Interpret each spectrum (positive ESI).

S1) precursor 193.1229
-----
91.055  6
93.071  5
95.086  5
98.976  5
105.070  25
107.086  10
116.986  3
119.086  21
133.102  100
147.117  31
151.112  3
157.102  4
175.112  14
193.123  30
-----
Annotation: The ion is C12H17O2+. Retention time: 10.4 min.
Peaks:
193.123 precursor
175.112 C12H15O+ (H2O lost)
157.102 C12H13+ (2 H2O lost)
147.117 C11H15+ (CH2O2 lost)
133.102 C10H13+ (C2H4O2 lost)
119.086 C9H11+ (C3H6O2 lost)
107.086 C8H11+ (C4H6O2 lost)
105.070 C8H9+ (C4H8O2 lost)
95.086 C7H11+ (C5H6O2 lost)
93.071 C7H9+ (C5H8O2 lost)
91.055 C7H7+ (C5H10O2 lost)

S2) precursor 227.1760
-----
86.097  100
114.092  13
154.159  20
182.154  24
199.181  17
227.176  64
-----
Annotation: The ion is C12H23N2O2+. Likely class: Carboxylic acids and derivatives. Retention time: 10.5 min.
Peaks:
227.176 precursor
199.181 C11H23N2O+ (CO lost)
182.154 C11H20NO+ (CH3NO lost)
154.159 C10H20N+ (C2H3NO2 lost)
114.092 C6H12NO+ (C6H11NO lost)
86.097 C5H12N+ (C7H11NO2 lost)

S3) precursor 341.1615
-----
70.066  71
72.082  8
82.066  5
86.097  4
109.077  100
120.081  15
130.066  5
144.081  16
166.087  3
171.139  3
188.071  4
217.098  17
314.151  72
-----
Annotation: Likely formula C18H20N4O3 ([M+H]+, ion C18H21N4O3+). Likely class: Carboxylic acids and derivatives. Retention time: 10.5 min.
Candidates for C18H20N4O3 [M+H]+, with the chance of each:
0.22 N#CCN1CCCC1C(=O)NC(Cc1c[nH]c2ccccc12)C(=O)O (in silico)
0.78 none of these
Peaks:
314.151 C17H20N3O3+ (HCN lost)
217.098 C12H13N2O2+ (C6H8N2O lost)
188.071 C11H10NO2+ (C7H11N3O lost)
144.081 C10H10N+ (C8H11N3O3 lost)
130.066 C9H8N+
120.081 C8H10N+
109.077 C6H9N2+
82.066 C5H8N+
72.082 C4H10N+
70.066 C4H8N+

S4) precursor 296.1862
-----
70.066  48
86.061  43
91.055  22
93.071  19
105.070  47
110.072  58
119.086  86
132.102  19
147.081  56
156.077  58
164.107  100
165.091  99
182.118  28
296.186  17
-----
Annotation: The ion is C16H26NO4+. Retention time: 10.5 min.
Peaks:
296.186 precursor
182.118 C10H16NO2+ (C6H10O2 lost)
165.091 C10H13O2+ (C6H13NO2 lost)
164.107 C10H14NO+ (C6H12O3 lost)
147.081 C10H11O+ (C6H15NO3 lost)
132.102 C6H14NO2+ (C10H12O2 lost)
119.086 C9H11+ (C7H15NO4 lost)
105.070 C8H9+ (C8H17NO4 lost)
93.071 C7H9+
91.055 C7H7+
86.061 C4H8NO+
70.066 C4H8N+

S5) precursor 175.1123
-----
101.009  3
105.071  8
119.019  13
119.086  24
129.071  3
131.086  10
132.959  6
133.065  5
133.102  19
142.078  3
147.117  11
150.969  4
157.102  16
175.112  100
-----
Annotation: The ion is C12H15O+. Retention time: 10.5 min.
Peaks:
175.112 precursor
157.102 C12H13+ (H2O lost)
147.117 C11H15+ (CO lost)
142.078 C11H10+•
133.102 C10H13+ (C2H2O lost)
133.065 C9H9O+ (C3H6 lost)
131.086 C10H11+ (C2H4O lost)
129.071 C10H9+ (C2H6O lost)
119.086 C9H11+ (C3H4O lost)
105.071 C8H9+ (C4H6O lost)

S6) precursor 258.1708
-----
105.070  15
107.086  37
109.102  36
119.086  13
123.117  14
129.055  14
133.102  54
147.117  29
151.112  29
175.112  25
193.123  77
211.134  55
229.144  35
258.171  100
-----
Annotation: Tentative composition C13H24NO4+. Retention time: 10.5 min.
Peaks:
258.171 precursor
229.144 C12H21O4+ (CH3N lost)
211.134 C12H19O3+ (CH5NO lost)
193.123 C12H17O2+ (CH7NO2 lost)
175.112 C12H15O+ (CH9NO3 lost)
151.112 C10H15O+ (C3H9NO3 lost)
147.117 C11H15+ (C2H9NO4 lost)
133.102 C10H13+ (C3H11NO4 lost)
129.055 C6H9O3+ (C7H15NO lost)
123.117 C9H15+ (C4H9NO4 lost)
119.086 C9H11+ (C4H13NO4 lost)
109.102 C8H13+ (C5H11NO4 lost)
107.086 C8H11+ (C5H13NO4 lost)
105.070 C8H9+ (C5H15NO4 lost)

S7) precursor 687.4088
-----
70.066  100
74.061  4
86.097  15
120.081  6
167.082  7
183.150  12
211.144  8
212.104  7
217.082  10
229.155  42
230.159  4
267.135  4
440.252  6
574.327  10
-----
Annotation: Likely formula C35H54N6O8 ([M+H]+, ion C35H55N6O8+). Retention time: 10.5 min.
Peaks:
440.252 C20H34N5O6+
267.135 C13H19N2O4+
229.155 C11H21N2O3+
217.082 C8H13N2O5+
212.104 C9H14N3O3+
211.144 C11H19N2O2+
183.150 C10H19N2O+
167.082 C8H11N2O2+
120.081 C8H10N+
86.097 C5H12N+
74.061 C3H8NO+
70.066 C4H8N+

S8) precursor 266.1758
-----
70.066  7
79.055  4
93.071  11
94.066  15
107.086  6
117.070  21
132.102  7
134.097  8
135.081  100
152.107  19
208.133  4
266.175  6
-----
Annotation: The ion is C15H24NO3+. Retention time: 10.6 min.
Peaks:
266.175 precursor
152.107 C9H14NO+ (C6H10O2 lost)
135.081 C9H11O+ (C6H13NO2 lost)
134.097 C9H12N+ (C6H12O3 lost)
132.102 C6H14NO2+ (C9H10O lost)
117.070 C9H9+ (C6H15NO3 lost)
107.086 C8H11+ (C7H13NO3 lost)
94.066 C6H8N+ (C9H16O3 lost)
93.071 C7H9+ (C8H15NO3 lost)
70.066 C4H8N+ (C11H16O3 lost)

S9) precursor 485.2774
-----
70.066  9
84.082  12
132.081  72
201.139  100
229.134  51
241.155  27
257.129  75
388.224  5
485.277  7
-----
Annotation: Likely formula C26H36N4O5 ([M+H]+, ion C26H37N4O5+). Likely class: Carboxylic acids and derivatives. Retention time: 10.6 min.
Peaks:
485.277 precursor
388.224 C21H30N3O4+ (C5H7NO lost)
257.129 C15H17N2O2+
241.155 C12H21N2O3+
229.134 C14H17N2O+
201.139 C13H17N2+
132.081 C9H10N+
84.082 C5H10N+
70.066 C4H8N+

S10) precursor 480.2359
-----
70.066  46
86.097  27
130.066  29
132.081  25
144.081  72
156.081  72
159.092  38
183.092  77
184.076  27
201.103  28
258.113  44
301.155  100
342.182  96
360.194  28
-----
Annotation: Likely formula C23H33N3O8 ([M+H]+, ion C23H34N3O8+). Likely class: Carboxylic acids and derivatives. Retention time: 10.6 min.
Peaks:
360.194 C19H26N3O4+ (C4H8O4 lost)
342.182 C19H24N3O3+ (C4H10O5 lost)
301.155 C17H21N2O3+ (C6H13NO5 lost)
258.113 C15H16NO3+
201.103 C12H13N2O+
184.076 C12H10NO+
183.092 C12H11N2+
159.092 C10H11N2+
156.081 C11H10N+
144.081 C10H10N+
132.081 C9H10N+
130.066 C9H8N+
86.097 C5H12N+
70.066 C4H8N+

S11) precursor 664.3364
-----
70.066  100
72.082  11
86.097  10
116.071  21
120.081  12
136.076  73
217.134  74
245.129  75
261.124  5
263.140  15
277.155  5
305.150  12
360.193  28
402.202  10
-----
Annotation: Likely formula C35H45N5O8 ([M+H]+, ion C35H46N5O8+). Likely class: Carboxylic acids and derivatives. Retention time: 10.7 min.
Candidates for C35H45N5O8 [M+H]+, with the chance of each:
0.13 CC(=O)NC(C(=O)NC(Cc1ccc(O)cc1)C(=O)N1CCCC1C(=O)NC(Cc1ccccc1)C(=O)N1CCCC1C(=O)O)C(C)C (in silico)
0.87 none of these
Peaks:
360.193 C19H26N3O4+
305.150 C16H21N2O4+
277.155 C15H21N2O3+
263.140 C14H19N2O3+
261.124 C14H17N2O3+
245.129 C14H17N2O2+
217.134 C13H17N2O+
136.076 C8H10NO+
120.081 C8H10N+
116.071 C5H10NO2+
86.097 C5H12N+
72.082 C4H10N+
70.066 C4H8N+

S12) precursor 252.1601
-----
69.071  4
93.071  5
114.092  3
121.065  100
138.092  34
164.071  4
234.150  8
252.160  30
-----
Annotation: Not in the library, but it fragments like 3-hydroxypentanoyl tyramine (CCC(O)CC(=O)NCCc1ccc(O)cc1) offset by +14.0157 = +CH2. Ion C14H22NO3+, neutral C14H21NO3. Probably one more CH2 (methylated form or homolog); the site is not known. Retention time: 10.7 min.
Peaks:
252.160 precursor
234.150 C14H20NO2+ (H2O lost)
164.071 C9H10NO2+ (C5H12O lost)
138.092 C8H12NO+ (C6H10O2 lost)
121.065 C8H9O+ (C6H13NO2 lost)
114.092 C6H12NO+ (C8H10O2 lost)
93.071 C7H9+ (C7H13NO3 lost)
69.071 C5H9+ (C9H13NO3 lost)

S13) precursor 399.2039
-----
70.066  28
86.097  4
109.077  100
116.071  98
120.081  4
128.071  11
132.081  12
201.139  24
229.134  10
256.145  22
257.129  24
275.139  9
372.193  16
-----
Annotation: Likely formula C21H26N4O4 ([M+H]+, ion C21H27N4O4+). Likely class: Carboxylic acids and derivatives. Retention time: 10.7 min.
Candidates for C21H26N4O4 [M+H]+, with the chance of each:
0.17 N#CCN1CCCC1C(=O)NC(Cc1ccccc1)C(=O)N1CCCC1C(=O)O (in silico)
0.83 none of these
Peaks:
372.193 C20H26N3O4+ (HCN lost)
275.139 C15H19N2O3+ (C6H8N2O lost)
257.129 C15H17N2O2+ (C6H10N2O2 lost)
256.145 C15H18N3O+ (C6H9NO3 lost)
229.134 C14H17N2O+ (C7H10N2O3 lost)
201.139 C13H17N2+ (C8H10N2O4 lost)
132.081 C9H10N+
128.071 C6H10NO2+
116.071 C5H10NO2+
109.077 C6H9N2+
70.066 C4H8N+

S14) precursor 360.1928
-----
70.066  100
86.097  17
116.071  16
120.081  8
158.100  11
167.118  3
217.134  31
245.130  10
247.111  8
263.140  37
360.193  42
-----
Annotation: The ion is C19H26N3O4+. Likely class: Polypeptides. May be an in-source fragment. Retention time: 10.8 min.
Peaks:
360.193 precursor
263.140 C14H19N2O3+ (C5H7NO lost)
245.130 C14H17N2O2+ (C5H9NO2 lost)
217.134 C13H17N2O+ (C6H9NO3 lost)
120.081 C8H10N+
116.071 C5H10NO2+
86.097 C5H12N+
70.066 C4H8N+

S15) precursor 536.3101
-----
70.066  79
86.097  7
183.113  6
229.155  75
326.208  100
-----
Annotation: Likely formula C26H41N5O7 ([M+H]+, ion C26H42N5O7+). Likely class: Polypeptides. Retention time: 10.8 min.
Candidates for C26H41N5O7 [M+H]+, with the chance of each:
0.08 CC(C)CC(NC(=O)C1CCCN1C(=O)C1CCCN1C(=O)C(NC(=O)C1CCC(=O)N1)C(C)C)C(=O)O (in silico)
0.05 CCC(C)C(NC(=O)C1CCCN1C(=O)C1CCCN1C(=O)C(NC(=O)C1CCC(=O)N1)C(C)C)C(=O)O (in silico)
0.87 none of these
Peaks:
326.208 C16H28N3O4+
229.155 C11H21N2O3+
183.113 C9H15N2O2+
86.097 C5H12N+
70.066 C4H8N+

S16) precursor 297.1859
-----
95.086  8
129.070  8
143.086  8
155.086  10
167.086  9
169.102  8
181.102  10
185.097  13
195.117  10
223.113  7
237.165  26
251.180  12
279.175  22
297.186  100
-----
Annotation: The ion is C20H25O2+. Retention time: 10.8 min.
Peaks:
297.186 precursor
279.175 C20H23O+ (H2O lost)
251.180 C19H23+ (CH2O2 lost)
237.165 C18H21+ (C2H4O2 lost)
223.113 C16H15O+ (C4H10O lost)
195.117 C15H15+ (C5H10O2 lost)
185.097 C13H13O+ (C7H12O lost)
181.102 C14H13+ (C6H12O2 lost)
169.102 C13H13+ (C7H12O2 lost)
167.086 C13H11+ (C7H14O2 lost)
155.086 C12H11+ (C8H14O2 lost)
143.086 C11H11+ (C9H14O2 lost)
129.070 C10H9+ (C10H16O2 lost)
95.086 C7H11+

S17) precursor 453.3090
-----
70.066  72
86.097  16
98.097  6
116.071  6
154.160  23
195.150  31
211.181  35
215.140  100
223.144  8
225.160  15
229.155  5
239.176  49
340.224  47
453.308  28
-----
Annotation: Likely formula C23H40N4O5 ([M+H]+, ion C23H41N4O5+). Retention time: 10.9 min.
Peaks:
453.308 precursor
340.224 C17H30N3O4+ (C6H11NO lost)
239.176 C13H23N2O2+
229.155 C11H21N2O3+
225.160 C12H21N2O2+
223.144 C12H19N2O2+
215.140 C10H19N2O3+
211.181 C12H23N2O+
195.150 C11H19N2O+
154.160 C10H20N+
116.071 C5H10NO2+
98.097 C6H12N+
86.097 C5H12N+
70.066 C4H8N+

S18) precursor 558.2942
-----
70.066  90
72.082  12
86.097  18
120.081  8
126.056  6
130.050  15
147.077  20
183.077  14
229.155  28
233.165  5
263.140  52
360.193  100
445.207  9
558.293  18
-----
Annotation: Likely formula C28H39N5O7 ([M+H]+, ion C28H40N5O7+). Retention time: 10.9 min.
Peaks:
558.293 precursor
360.193 C19H26N3O4+ (C9H14N2O3 lost)
263.140 C14H19N2O3+
233.165 C14H21N2O+
229.155 C11H21N2O3+
183.077 C8H11N2O3+
147.077 C5H11N2O3+
130.050 C5H8NO3+
126.056 C6H8NO2+
120.081 C8H10N+
86.097 C5H12N+
72.082 C4H10N+
70.066 C4H8N+

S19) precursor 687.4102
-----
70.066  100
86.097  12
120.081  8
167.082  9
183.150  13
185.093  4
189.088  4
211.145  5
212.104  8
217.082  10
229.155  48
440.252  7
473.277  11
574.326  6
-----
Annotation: Likely formula C35H54N6O8 ([M+H]+, ion C35H55N6O8+). Retention time: 10.9 min.
Peaks:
574.326 C29H44N5O7+ (C6H11NO lost)
473.277 C25H37N4O5+
440.252 C20H34N5O6+
229.155 C11H21N2O3+
217.082 C8H13N2O5+
212.104 C9H14N3O3+
211.145 C11H19N2O2+
185.093 C8H13N2O3+
183.150 C10H19N2O+
167.082 C8H11N2O2+
120.081 C8H10N+
86.097 C5H12N+
70.066 C4H8N+

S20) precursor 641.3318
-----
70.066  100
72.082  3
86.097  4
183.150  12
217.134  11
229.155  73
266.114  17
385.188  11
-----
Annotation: Likely formula C32H44N6O8 ([M+H]+, ion C32H45N6O8+). Likely class: Carboxylic acids and derivatives. Retention time: 10.9 min.
Peaks:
385.188 C20H25N4O4+
266.114 C12H16N3O4+
229.155 C11H21N2O3+
217.134 C13H17N2O+
183.150 C10H19N2O+
70.066 C4H8N+

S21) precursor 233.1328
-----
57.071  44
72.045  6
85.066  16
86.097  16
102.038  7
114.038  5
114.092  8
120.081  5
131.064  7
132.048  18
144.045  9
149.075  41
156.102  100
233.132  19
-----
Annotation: Likely formula C10H20N2O2S ([M+H]+, ion C10H21N2O2S+). Likely class: Carboxylic acids and derivatives. Retention time: 10.9 min.
Candidates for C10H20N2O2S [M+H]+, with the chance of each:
0.15 CCC(C)C(=O)NCCC(=O)NCCS (in silico)
0.85 none of these
Peaks:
233.132 precursor
156.102 C8H14NO2+ (C2H7NS lost)
149.075 C5H13N2OS+ (C5H8O lost)
132.048 C5H10NOS+ (C5H11NO lost)
131.064 C5H11N2S+ (C5H10O2 lost)
120.081 C8H10N+ (C2H11NO2S lost)
114.092 C6H12NO+ (C4H9NOS lost)
114.038 C5H8NS+ (C5H13NO2 lost)
102.038 C4H8NS+ (C6H13NO2 lost)
86.097 C5H12N+ (C5H9NO2S lost)
85.066 C5H9O+ (C5H12N2OS lost)
72.045 C3H6NO+ (C7H15NOS lost)
57.071 C4H9+ (C6H12N2O2S lost)

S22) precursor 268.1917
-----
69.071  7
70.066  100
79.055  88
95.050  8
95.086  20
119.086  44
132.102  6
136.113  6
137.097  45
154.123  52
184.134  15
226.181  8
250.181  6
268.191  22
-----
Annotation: The ion is C15H26NO3+. Retention time: 10.9 min.
Peaks:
268.191 precursor
250.181 C15H24NO2+ (H2O lost)
226.181 C13H24NO2+ (C2H2O lost)
184.134 C10H18NO2+ (C5H8O lost)
154.123 C9H16NO+ (C6H10O2 lost)
137.097 C9H13O+ (C6H13NO2 lost)
136.113 C9H14N+ (C6H12O3 lost)
132.102 C6H14NO2+ (C9H12O lost)
119.086 C9H11+ (C6H15NO3 lost)
95.086 C7H11+ (C8H15NO3 lost)
95.050 C6H7O+ (C9H19NO2 lost)
79.055 C6H7+ (C9H19NO3 lost)
70.066 C4H8N+ (C11H18O3 lost)
69.071 C5H9+ (C10H17NO3 lost)

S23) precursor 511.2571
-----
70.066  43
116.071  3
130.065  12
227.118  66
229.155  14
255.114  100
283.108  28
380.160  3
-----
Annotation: Likely formula C27H34N4O6 ([M+H]+, ion C27H35N4O6+). Retention time: 11.0 min.
Peaks:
283.108 C16H15N2O3+
255.114 C15H15N2O2+
229.155 C11H21N2O3+
227.118 C14H15N2O+
130.065 C9H8N+
70.066 C4H8N+

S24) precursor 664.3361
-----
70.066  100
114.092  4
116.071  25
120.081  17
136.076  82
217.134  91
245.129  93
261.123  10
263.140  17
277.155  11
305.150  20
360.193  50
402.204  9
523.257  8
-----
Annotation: Likely formula C35H45N5O8 ([M+H]+, ion C35H46N5O8+). Likely class: Carboxylic acids and derivatives. Retention time: 11.0 min.
Candidates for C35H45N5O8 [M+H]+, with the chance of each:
0.13 CC(=O)NC(C(=O)NC(Cc1ccc(O)cc1)C(=O)N1CCCC1C(=O)NC(Cc1ccccc1)C(=O)N1CCCC1C(=O)O)C(C)C (in silico)
0.87 none of these
Peaks:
523.257 C28H35N4O6+ (C7H11NO2 lost)
402.204 C21H28N3O5+
360.193 C19H26N3O4+
305.150 C16H21N2O4+
277.155 C15H21N2O3+
263.140 C14H19N2O3+
261.123 C12H15N5O2+•
245.129 C14H17N2O2+
217.134 C13H17N2O+
136.076 C8H10NO+
120.081 C8H10N+
116.071 C5H10NO2+
114.092 C6H12NO+
70.066 C4H8N+

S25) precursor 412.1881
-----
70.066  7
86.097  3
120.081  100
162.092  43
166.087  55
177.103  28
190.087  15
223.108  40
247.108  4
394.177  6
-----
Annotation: Likely formula C22H25N3O5 ([M+H]+, ion C22H26N3O5+). Likely class: Polypeptides. Retention time: 11.0 min.
Candidates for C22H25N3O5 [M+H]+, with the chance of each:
0.22 CC(=O)NC(Cc1ccccc1)C(=O)NCC(=O)NC(Cc1ccccc1)C(=O)O (in silico)
0.78 none of these
Peaks:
394.177 C22H24N3O4+ (H2O lost)
223.108 C11H15N2O3+ (C11H11NO2 lost)
190.087 C11H12NO2+
177.103 C10H13N2O+
166.087 C9H12NO2+
162.092 C10H12NO+
120.081 C8H10N+
70.066 C4H8N+

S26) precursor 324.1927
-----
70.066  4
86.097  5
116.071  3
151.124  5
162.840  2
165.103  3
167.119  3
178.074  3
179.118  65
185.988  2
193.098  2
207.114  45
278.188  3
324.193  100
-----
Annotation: Likely formula C16H25N3O4 ([M+H]+, ion C16H26N3O4+). Likely class: Carboxylic acids and derivatives. Retention time: 11.0 min.
Peaks:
324.193 precursor
278.188 C15H24N3O2+ (CH2O2 lost)
207.114 C11H15N2O2+ (C5H11NO2 lost)
179.118 C10H15N2O+ (C6H11NO3 lost)
165.103 C9H13N2O+ (C7H13NO3 lost)
151.124 C9H15N2+ (C7H11NO4 lost)
86.097 C5H12N+
70.066 C4H8N+

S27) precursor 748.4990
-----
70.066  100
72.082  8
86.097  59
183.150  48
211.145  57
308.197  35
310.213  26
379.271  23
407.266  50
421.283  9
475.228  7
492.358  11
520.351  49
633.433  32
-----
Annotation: Likely formula C38H65N7O8 ([M+H]+, ion C38H66N7O8+). Likely class: Polypeptides. Retention time: 11.1 min.
Peaks:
520.351 C27H46N5O5+
421.283 C22H37N4O4+
310.213 C16H28N3O3+
308.197 C16H26N3O3+
211.145 C11H19N2O2+
183.150 C10H19N2O+
86.097 C5H12N+
72.082 C4H10N+
70.066 C4H8N+

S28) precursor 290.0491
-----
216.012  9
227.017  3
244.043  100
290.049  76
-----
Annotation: Likely formula C14H11NO4S ([M+H]+, ion C14H12NO4S+). Retention time: 11.1 min.
Peaks:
290.049 precursor
244.043 C13H10NO2S+ (CH2O2 lost)
216.012 C11H6NO2S+ (C3H6O2 lost)

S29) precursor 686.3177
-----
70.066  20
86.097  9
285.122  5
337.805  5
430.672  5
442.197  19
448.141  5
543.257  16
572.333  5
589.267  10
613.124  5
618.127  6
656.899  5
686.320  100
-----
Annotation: Likely formula C35H45N5O8 ([M+Na]+, ion C35H45N5NaO8+). Likely class: Carboxylic acids and derivatives. Another ion of the same compound would help confirm this. Retention time: 11.1 min.
Peaks:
686.320 precursor
589.267 C32H37N4O7+ (C3H8NNaO lost)
543.257 C26H38N3NaO8+•
448.141 C25H22NO7+
442.197 C21H29N3NaO6+
285.122 C14H18N2NaO3+
86.097 C5H12N+
70.066 C4H8N+

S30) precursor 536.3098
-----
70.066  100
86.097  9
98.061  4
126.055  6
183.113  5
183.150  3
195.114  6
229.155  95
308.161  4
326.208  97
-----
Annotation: Likely formula C26H41N5O7 ([M+H]+, ion C26H42N5O7+). Likely class: Polypeptides. Retention time: 11.1 min.
Candidates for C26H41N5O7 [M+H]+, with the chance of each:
0.08 CC(C)CC(NC(=O)C1CCCN1C(=O)C1CCCN1C(=O)C(NC(=O)C1CCC(=O)N1)C(C)C)C(=O)O (in silico)
0.05 CCC(C)C(NC(=O)C1CCCN1C(=O)C1CCCN1C(=O)C(NC(=O)C1CCC(=O)N1)C(C)C)C(=O)O (in silico)
0.87 none of these
Peaks:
326.208 C16H28N3O4+
308.161 C15H22N3O4+
229.155 C11H21N2O3+
195.114 C10H15N2O2+
183.113 C9H15N2O2+
126.055 C6H8NO2+
98.061 C5H8NO+
86.097 C5H12N+
70.066 C4H8N+

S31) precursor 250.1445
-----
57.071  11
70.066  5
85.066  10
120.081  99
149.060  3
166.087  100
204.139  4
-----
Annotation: The ion is C14H20NO3+. Likely class: Carboxylic acids and derivatives. Retention time: 11.1 min.
Peaks:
166.087 C9H12NO2+ (C5H8O lost)
120.081 C8H10N+ (C6H10O3 lost)
85.066 C5H9O+ (C9H11NO2 lost)
70.066 C4H8N+ (C10H12O3 lost)
57.071 C4H9+ (C10H11NO3 lost)

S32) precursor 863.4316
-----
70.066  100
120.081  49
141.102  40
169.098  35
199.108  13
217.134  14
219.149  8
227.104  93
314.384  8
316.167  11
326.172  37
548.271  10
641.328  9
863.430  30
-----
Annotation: Likely formula C43H58N8O11 ([M+H]+, ion C43H59N8O11+). Likely class: Polypeptides. Retention time: 11.2 min.
Peaks:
863.430 precursor
641.328 C27H45N8O10+
326.172 C15H24N3O5+
316.167 C17H22N3O3+
227.104 C10H15N2O4+
219.149 C13H19N2O+
217.134 C13H17N2O+
199.108 C9H15N2O3+
169.098 C8H13N2O2+
141.102 C7H13N2O+
120.081 C8H10N+
70.066 C4H8N+

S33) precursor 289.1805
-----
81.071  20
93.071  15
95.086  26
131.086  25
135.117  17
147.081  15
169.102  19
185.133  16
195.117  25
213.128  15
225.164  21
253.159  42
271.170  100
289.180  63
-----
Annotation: The ion is C18H25O3+. Retention time: 11.2 min.
Peaks:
289.180 precursor
271.170 C18H23O2+ (H2O lost)
253.159 C18H21O+ (2 H2O lost)
225.164 C17H21+ (CH2O2 + H2O lost)
213.128 C15H17O+ (C3H8O2 lost)
195.117 C15H15+ (C3H10O3 lost)
185.133 C14H17+ (C4H8O3 lost)
169.102 C13H13+ (C5H12O3 lost)
147.081 C10H11O+ (C8H14O2 lost)
135.117 C10H15+ (C8H10O3 lost)
131.086 C10H11+ (C8H14O3 lost)
95.086 C7H11+ (C11H14O3 lost)
93.071 C7H9+ (C11H16O3 lost)
81.071 C6H9+

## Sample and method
Source: Bacillus amyloliquefaciens
Instrument: Q Exactive
Preparation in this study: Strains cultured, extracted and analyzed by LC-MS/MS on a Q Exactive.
Run details: strain: GZYCT-4
Project: Tiny Earth JGI strains Batch 1
Accession: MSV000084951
